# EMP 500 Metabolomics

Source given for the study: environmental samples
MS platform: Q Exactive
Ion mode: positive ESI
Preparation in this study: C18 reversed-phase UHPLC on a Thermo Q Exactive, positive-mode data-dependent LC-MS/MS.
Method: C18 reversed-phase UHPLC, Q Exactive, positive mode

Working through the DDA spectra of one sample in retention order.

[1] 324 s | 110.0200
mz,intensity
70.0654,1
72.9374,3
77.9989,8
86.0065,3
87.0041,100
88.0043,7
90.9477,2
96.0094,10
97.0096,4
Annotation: Not annotated.

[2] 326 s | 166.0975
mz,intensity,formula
59.0608,4,
83.0605,10,C4H7N2+ (loss of C4H5NO)
84.0445,6,C4H6NO+ (loss of C4H6N2)
84.9601,1,
107.0603,5,C6H7N2+ (loss of C2H5NO)
120.0806,2,
123.0793,1,
123.0917,3,
124.0870,100,C6H10N3+ (loss of C2H2O)
125.0710,10,C6H9N2O+ (loss of C2H3N)
125.0822,12,
125.0904,2,
126.0665,1,
142.9668,4,
148.0869,12,C8H10N3+ (loss of H2O)
149.0708,5,C8H9N2O+ (loss of NH3)
149.0819,2,
150.0661,2,
166.0974,44,C8H12N3O+ precursor
Annotation: C8H12N3O+; most likely C8H11N3O as [M+H]+. No structure assigned.
Chance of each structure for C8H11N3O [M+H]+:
- N-(2,5-dimethylpyrimidin-4-yl)acetamide, CC(=O)Nc1nc(C)ncc1C (in silico) 0.09
- CC(=O)Nc1cnc(C)nc1C (in silico) 0.04
- CC(=O)Nc1nc(C)cnc1C (in silico) 0.04
- none of these 0.83

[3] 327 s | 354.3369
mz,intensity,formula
55.0548,31,C4H7+
57.0703,47,C4H9+
67.0546,43,C5H7+
69.0702,77,C5H9+
71.0858,36,C5H11+
81.0701,68,C6H9+
83.0856,95,C6H11+
85.1012,20,C6H13+
95.0856,100,C7H11+
97.0648,12,C6H9O+
97.1012,87,C7H13+
103.0753,13,C5H11O2+
107.0853,24,C8H11+
109.1012,55,C8H13+
111.0803,7,C7H11O+
111.1169,44,C8H15+
119.0856,17,C9H11+
121.1010,24,C9H13+
123.1169,27,C9H15+
125.1325,16,C9H17+
133.1011,21,C10H13+
135.1167,22,C10H15+
137.1327,15,C10H17+
147.1167,16,C11H15+
149.1328,16,C11H17+
151.1123,12,C10H15O+
161.1325,14,C12H17+
175.1482,19,C13H19+
177.1637,7,C13H21+
212.2012,7,C13H26NO+
218.8680,7,
301.2879,22,C22H37+ (loss of 2 H2O + NH3)
308.8997,58,
319.2990,51,C22H39O+ (loss of H2O + NH3)
336.3276,7,C22H42NO+ (loss of H2O)
354.3380,16,C22H44NO2+ precursor
Annotation: The ion is C22H44NO2+.

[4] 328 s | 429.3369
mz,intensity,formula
57.0704,51,C4H9+
67.0546,17,C5H7+
69.0702,100,C5H9+
80.9480,9,
81.0699,32,C6H9+
83.0855,31,C6H11+
85.1014,5,C6H13+
93.0697,15,C7H9+
95.0855,42,C7H11+
97.1010,16,C7H13+
107.0855,26,C8H11+
109.1013,32,C8H13+
119.0856,6,C9H11+
121.1014,32,C9H13+
123.1171,6,C9H15+
125.0598,5,C7H9O2+
125.1325,7,C9H17+
133.1017,17,C10H13+
135.1170,23,C10H15+
145.1008,6,C11H13+
147.1165,9,C11H15+
149.1325,7,C11H17+
151.1476,8,C11H19+
159.1169,5,C12H15+
163.1482,6,C12H19+
165.0913,10,C10H13O2+
195.1369,5,
219.1735,5,C15H23O+
241.1935,7,
287.2003,6,C19H27O2+
302.2213,5,
345.2423,6,C22H33O3+ (loss of C6H12)
383.2236,10,
393.3144,8,C28H41O+ (loss of 2 H2O)
411.3260,29,C28H43O2+ (loss of H2O)
429.3401,7,C28H45O3+ precursor
Annotation: C28H45O3+; most likely C28H44O3 as [M+H]+. No structure assigned. Likely class: Steroids and steroid derivatives.
Chance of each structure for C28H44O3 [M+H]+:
- Ergosterol peroxide, CC(C)C(C)C=CC(C)C1CCC2C1(C)CCC1C23C=CC2(CC(O)CCC12C)OO3 0.48
- CC(C)C(C)C=CC(C)C1CCC2C3C4=CC5(CC(O)CCC5(C)C3CCC12C)OO4 0.14
- 3beta,5alpha-dihydroxyergosta-7,22-dien-6-one, CC(C)C(C)C=CC(C)C1CCC2C3=CC(=O)C4(O)CC(O)CCC4(C)C3CCC21C 0.10
- Sarocladione, CC1=CCCC2(C)C(CCC2C(C)C=CC(C)C(C)C)C(=O)C2CC(=O)CC(CC1)O2 0.06
- CC(C)C(C)C=CC(C)C1CCC2(C)C1CCC1C3(C)CCC(O)CC34C=CC12OO4 0.04
- none of these 0.18

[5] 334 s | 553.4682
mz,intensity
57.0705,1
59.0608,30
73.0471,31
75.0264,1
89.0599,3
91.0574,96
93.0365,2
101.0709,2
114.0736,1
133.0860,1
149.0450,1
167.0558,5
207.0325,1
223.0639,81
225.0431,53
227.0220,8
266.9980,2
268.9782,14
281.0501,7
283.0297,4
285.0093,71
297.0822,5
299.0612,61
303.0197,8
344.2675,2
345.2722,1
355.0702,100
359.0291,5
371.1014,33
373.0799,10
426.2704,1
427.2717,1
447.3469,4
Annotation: No annotation.

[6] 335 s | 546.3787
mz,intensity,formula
57.0704,34,C4H9+
59.0610,1,
89.0597,4,
95.0852,1,
97.0075,1,
101.0707,1,
133.0862,1,
183.8103,1,
343.2629,14,C23H35O2+
385.2741,100,C25H37O3+
386.2766,14,
469.3307,5,C30H45O4+ (loss of C2H7NO2)
546.3816,2,C32H52NO6+ precursor
Annotation: C32H52NO6+; most likely C32H48O6 as [M+NH4]+. No structure assigned. Likely class: Prenol lipids.

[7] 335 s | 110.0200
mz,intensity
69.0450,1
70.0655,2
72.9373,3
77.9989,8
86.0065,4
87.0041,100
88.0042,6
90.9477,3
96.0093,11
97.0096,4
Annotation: Unassigned.

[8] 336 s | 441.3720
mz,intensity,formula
55.0547,3,
57.0704,5,C4H9+
69.0701,6,C5H9+
81.0700,7,C6H9+
83.0858,8,C6H11+
86.0968,3,
93.0701,4,
95.0855,13,C7H11+
97.1011,2,
105.0699,2,
107.0855,6,C8H11+
109.0648,2,
109.1015,9,C8H13+
119.0855,4,C9H11+
121.1011,8,C9H13+
123.1170,5,C9H15+
133.1013,5,C10H13+
135.1170,6,C10H15+
147.1169,4,
149.1323,3,
159.1178,2,
161.1326,7,C12H17+
163.1487,2,
173.1326,2,
175.1488,6,C13H19+
177.1640,18,C13H21+
181.0496,2,
191.1790,4,
201.1639,2,
203.1796,2,
217.1949,2,
219.1747,100,C15H23O+
220.1775,6,
233.1904,7,C16H25O+
423.3680,3,
441.3730,12,C30H49O2+ precursor
Annotation: C30H49O2+; most likely C30H48O2 as [M+H]+. No structure assigned.

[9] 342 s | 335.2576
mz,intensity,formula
55.0548,2,C4H7+
57.0705,3,C4H9+
69.0703,3,C5H9+
71.0493,2,C4H7O+
71.0858,4,C5H11+
80.9480,4,
81.0700,4,C6H9+
83.0856,4,C6H11+
85.9197,2,
95.0856,11,C7H11+
99.0805,2,C6H11O+
107.0859,3,C8H11+
109.1015,8,C8H13+
114.1185,2,
115.0752,3,C6H11O2+
119.0854,3,C9H11+
121.1016,4,C9H13+
123.0807,24,C8H11O+
137.0963,3,C9H13O+
151.1120,10,C10H15O+
167.1742,2,
173.0361,2,
179.1432,32,C12H19O+
185.0820,2,
260.9651,2,
279.1960,12,C17H27O3+ (loss of C4H8)
303.2324,5,C20H31O2+ (loss of CH4O)
335.2583,100,C21H35O3+ precursor
Annotation: The ion is C21H35O3+.

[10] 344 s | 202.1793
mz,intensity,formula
55.0547,33,C4H7+
57.0703,42,C4H9+
70.9779,3,
81.0705,3,
83.0857,100,C6H11+
85.0649,20,C5H9O+
100.1121,71,C6H14N+
101.1151,3,
103.0754,3,
111.9680,4,
118.1228,43,C6H16NO+ (loss of C5H8O)
128.1434,20,C8H18N+ (loss of C3H6O2)
161.9925,5,
162.0430,4,
179.0075,5,
185.1537,14,C11H21O2+ (loss of NH3)
202.1812,24,C11H24NO2+ precursor
Annotation: C11H24NO2+; most likely C11H23NO2 as [M+H]+. No structure assigned. Likely class: Fatty Acyls.

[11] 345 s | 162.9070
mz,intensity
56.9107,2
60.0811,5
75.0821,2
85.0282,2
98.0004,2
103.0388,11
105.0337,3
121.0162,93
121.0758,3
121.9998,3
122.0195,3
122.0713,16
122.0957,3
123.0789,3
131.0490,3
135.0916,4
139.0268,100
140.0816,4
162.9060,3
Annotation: No annotation.

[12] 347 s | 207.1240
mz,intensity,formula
58.0658,1,
73.0651,6,C4H9O+
80.9480,13,
83.0605,15,C4H7N2+
83.9489,1,
84.0445,5,C4H6NO+
107.0601,3,
115.9643,13,
124.0872,27,C6H10N3+ (loss of C4H5NO)
125.0714,5,C6H9N2O+ (loss of C4H6N2)
126.0664,1,
133.9746,5,
148.0868,29,C8H10N3+ (loss of C2H5NO)
149.0600,4,
149.0711,15,C8H9N2O+ (loss of C2H6N2)
149.1074,2,
150.0667,2,
165.0773,3,
165.1137,100,C8H13N4+ (loss of C2H2O)
166.0977,43,C8H12N3O+ (loss of C2H3N)
167.0811,2,
184.8773,1,
190.0971,14,C10H12N3O+ (loss of NH3)
207.1248,38,C10H15N4O+ precursor
Annotation: The ion is C10H15N4O+.

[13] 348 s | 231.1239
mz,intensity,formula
66.0342,1,C4H4N+
72.0810,1,C4H10N+
82.0651,5,C5H8N+
83.0604,4,C4H7N2+
86.0964,1,
107.0606,8,C6H7N2+
124.0870,1,C6H10N3+
125.0707,1,C6H9N2O+
129.0553,1,
147.0920,1,C9H11N2+ (loss of C3H4N2O)
148.0869,17,C8H10N3+ (loss of C4H5NO)
149.0714,12,C8H9N2O+ (loss of C4H6N2)
149.0906,2,
150.0661,9,C7H8N3O+ (loss of C5H7N)
172.0870,1,C10H10N3+ (loss of C2H5NO)
178.8168,1,
184.8886,1,
189.1141,16,C10H13N4+ (loss of C2H2O)
190.0979,14,C10H12N3O+ (loss of C2H3N)
190.1141,2,
231.1237,100,C12H15N4O+ precursor
Annotation: The ion is C12H15N4O+.

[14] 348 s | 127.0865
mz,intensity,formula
58.0656,12,C3H8N+ (loss of C3H3NO)
59.0609,80,C2H7N2+ (loss of C4H4O)
60.0449,7,C2H6NO+ (loss of C4H5N)
68.0498,20,C4H6N+ (loss of C2H5NO)
69.0338,26,C4H5O+ (loss of C2H6N2)
69.0702,4,C5H9+ (loss of CH2N2O)
81.0336,9,C5H5O+ (loss of CH6N2)
82.0652,14,C5H8N+ (loss of CH3NO)
84.0444,14,C4H6NO+ (loss of C2H5N)
84.0808,5,C5H10N+ (loss of HNCO)
85.0398,75,C3H5N2O+ (loss of C3H6)
85.0479,11,
85.0762,54,C4H9N2+ (loss of C2H2O)
86.0600,16,C4H8NO+ (loss of C2H3N)
86.0966,10,
99.0918,29,C5H11N2+ (loss of CO)
109.0286,16,
109.0759,7,C6H9N2+ (loss of H2O)
110.0602,11,C6H8NO+ (loss of NH3)
110.0965,4,
127.0866,100,C6H11N2O+ precursor
Annotation: C6H11N2O+; most likely C6H10N2O as [M+H]+. No structure assigned.
Chance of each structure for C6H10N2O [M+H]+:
- 2,4-dimethyl-4,5-dihydro-1H-pyrimidin-6-one, CC1=NC(C)CC(=O)N1 0.27
- 2-methyl-1,4,5,6-tetrahydro-1,3-diazepin-7-one, CC1=NCCCC(=O)N1 0.06
- none of these 0.67

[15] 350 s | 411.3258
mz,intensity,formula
55.0547,3,C4H7+
57.0704,14,C4H9+
67.0545,4,C5H7+
69.0702,68,C5H9+
70.0736,2,
81.0702,6,C6H9+
83.0857,18,C6H11+
93.0699,3,C7H9+
95.0854,7,C7H11+
107.0855,3,C8H11+
109.1013,16,C8H13+
123.1167,6,C9H15+
125.1324,4,C9H17+
128.1069,3,
135.1166,2,
145.1015,1,
149.1331,2,
161.0962,2,
163.1481,2,
173.0963,4,C12H13O+
175.1116,3,C12H15O+
191.1073,3,C12H15O2+
201.1272,2,
219.1389,2,
227.1433,4,C16H19O+
245.1535,4,C16H21O2+
267.1740,5,C19H23O+
269.1891,4,C19H25O+
285.1849,4,C19H25O2+
286.1917,3,
287.2006,7,C19H27O2+
315.2324,4,C21H31O2+ (loss of C7H12)
329.2477,2,
341.2488,6,C23H33O2+ (loss of C5H10)
393.3174,4,C28H41O+ (loss of H2O)
411.3262,100,C28H43O2+ precursor
Annotation: C28H43O2+; most likely C28H42O2 as [M+H]+. No structure assigned.
Chance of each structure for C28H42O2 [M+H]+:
- cyathisterone, CC(C)C(C)C=CC(C)C1CCC2C3=CC(=O)C4CC(=O)CCC4(C)C3CCC21C 0.08
- CC(C)C(C)C=CC(C)C1CCC2C3=CC=C4CC(O)CCC4(C)C3C(=O)CC21C 0.04
- none of these 0.88

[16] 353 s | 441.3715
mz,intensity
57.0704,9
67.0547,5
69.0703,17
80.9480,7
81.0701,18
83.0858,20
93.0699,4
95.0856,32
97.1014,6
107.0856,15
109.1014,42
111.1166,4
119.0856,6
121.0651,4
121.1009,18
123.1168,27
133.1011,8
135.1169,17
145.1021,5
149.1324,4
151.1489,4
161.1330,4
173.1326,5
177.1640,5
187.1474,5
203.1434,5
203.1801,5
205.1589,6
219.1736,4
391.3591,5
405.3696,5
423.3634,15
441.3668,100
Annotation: Not annotated.

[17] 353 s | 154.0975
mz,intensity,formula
59.0608,11,C2H7N2+ (loss of C5H5NO)
67.0547,2,
68.0499,3,
70.0654,14,C4H8N+ (loss of C3H4N2O)
71.0606,3,
72.0809,3,
72.9374,4,
83.0606,4,
89.0021,4,
90.9476,3,
95.0605,10,C5H7N2+ (loss of C2H5NO)
96.0445,2,
96.0808,8,C6H10N+ (loss of CH2N2O)
98.0072,4,
109.0762,12,C6H9N2+ (loss of CH3NO)
109.1013,3,
110.0711,3,
111.0552,3,
111.0667,7,
111.0919,8,C6H11N2+ (loss of HNCO)
112.0504,9,C4H6N3O+ (loss of C3H6)
112.0621,3,
112.0757,4,C6H10NO+ (loss of CH2N2)
112.0871,22,C5H10N3+ (loss of C2H2O)
112.1120,3,
113.0710,8,C5H9N2O+ (loss of C2H3N)
113.1074,11,
113.9638,15,
114.0915,7,C6H12NO+ (loss of CN2)
125.0821,4,
126.0662,93,C5H8N3O+ (loss of C2H4)
127.0512,3,
131.9743,9,
136.0869,19,C7H10N3+ (loss of H2O)
137.0707,2,
154.0973,100,C7H12N3O+ precursor
Annotation: C7H12N3O+; most likely C7H11N3O as [M+H]+. No structure assigned.
Chance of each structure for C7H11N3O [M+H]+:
- N-Acetylhistamine, CC(=O)NCCc1c[nH]cn1 0.23
- none of these 0.77

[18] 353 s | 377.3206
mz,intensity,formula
55.0548,2,
57.0704,39,C4H9+
59.0497,2,
67.0545,8,C5H7+
69.0702,100,C5H9+
70.0734,3,
71.0858,4,
73.0287,3,
81.0700,21,C6H9+
83.0857,28,C6H11+
85.1014,2,
93.0700,3,
95.0857,5,C7H11+
103.0757,3,
107.0855,3,
109.1014,4,C8H13+
110.0255,2,
114.1163,2,
115.0751,2,
119.0859,3,
121.1017,4,C9H13+
123.1171,4,C9H15+
125.1327,12,C9H17+
151.0972,2,
156.1388,4,
157.1014,12,C12H13+
165.1122,2,
183.1168,9,C14H15+
197.1330,2,
211.1489,3,
251.1795,16,C19H23+
252.1873,8,
253.1953,13,C19H25+
293.2258,8,C22H29+ (loss of C6H12)
377.3248,24,C28H41+ precursor
Annotation: The ion is C28H41+. Likely class: Steroids and steroid derivatives.
